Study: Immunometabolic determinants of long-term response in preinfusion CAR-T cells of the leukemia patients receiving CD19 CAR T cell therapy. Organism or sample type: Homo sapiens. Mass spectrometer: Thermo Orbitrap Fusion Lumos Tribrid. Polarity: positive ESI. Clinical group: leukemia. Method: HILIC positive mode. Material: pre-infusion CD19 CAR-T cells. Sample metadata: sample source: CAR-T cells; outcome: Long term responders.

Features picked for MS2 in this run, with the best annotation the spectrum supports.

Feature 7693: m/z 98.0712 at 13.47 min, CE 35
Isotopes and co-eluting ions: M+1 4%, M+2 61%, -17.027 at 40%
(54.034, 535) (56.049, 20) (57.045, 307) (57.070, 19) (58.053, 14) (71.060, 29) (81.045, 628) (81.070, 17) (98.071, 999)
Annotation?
Composition C4H8N3+; not identified further. (p = 1.00).
Peak formulas, by exact mass: 98.071 = precursor; 81.045 = C4H5N2+ (loss of NH3); 71.060 = C3H7N2+ (loss of HCN); 57.045 = C2H5N2+ (loss of C2H3N); 54.034 = C3H4N+ (loss of CH4N2)

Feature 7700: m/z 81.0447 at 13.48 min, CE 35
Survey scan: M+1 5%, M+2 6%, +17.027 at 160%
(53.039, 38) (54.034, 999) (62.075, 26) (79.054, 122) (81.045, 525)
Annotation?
Composition C4H5N2+; not identified further. (p = 1.00).
Peak formulas, by exact mass: 81.045 = precursor; 54.034 = C3H4N+ (loss of HCN)
Ranked candidates for C4H4N2 [M+H]+: Pyrimidine, c1cncnc1 0.16; Pyrazine, c1cnccn1 0.12; Pyridazine, c1ccnnc1 0.03; none of these 0.69

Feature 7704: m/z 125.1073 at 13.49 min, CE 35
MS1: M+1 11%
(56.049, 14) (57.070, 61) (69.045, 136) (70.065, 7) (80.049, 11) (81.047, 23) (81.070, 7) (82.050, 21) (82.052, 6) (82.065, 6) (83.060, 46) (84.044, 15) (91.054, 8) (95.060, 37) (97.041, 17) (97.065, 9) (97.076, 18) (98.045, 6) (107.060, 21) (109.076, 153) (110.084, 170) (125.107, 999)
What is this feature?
Composition C7H13N2+; not identified further. (p = 1.00).
Peak formulas, by exact mass: 125.107 = precursor; 109.076 = C6H9N2+ (loss of CH4); 97.076 = C5H9N2+ (loss of C2H4); 95.060 = C5H7N2+ (loss of C2H6); 83.060 = C4H7N2+ (loss of C3H6); 81.070 = C6H9+ (loss of CH4N2); 80.049 = C5H6N+ (loss of C2H7N); 69.045 = C3H5N2+ (loss of C4H8); 57.070 = C4H9+ (loss of C3H4N2); 56.049 = C3H6N+ (loss of C4H7N)
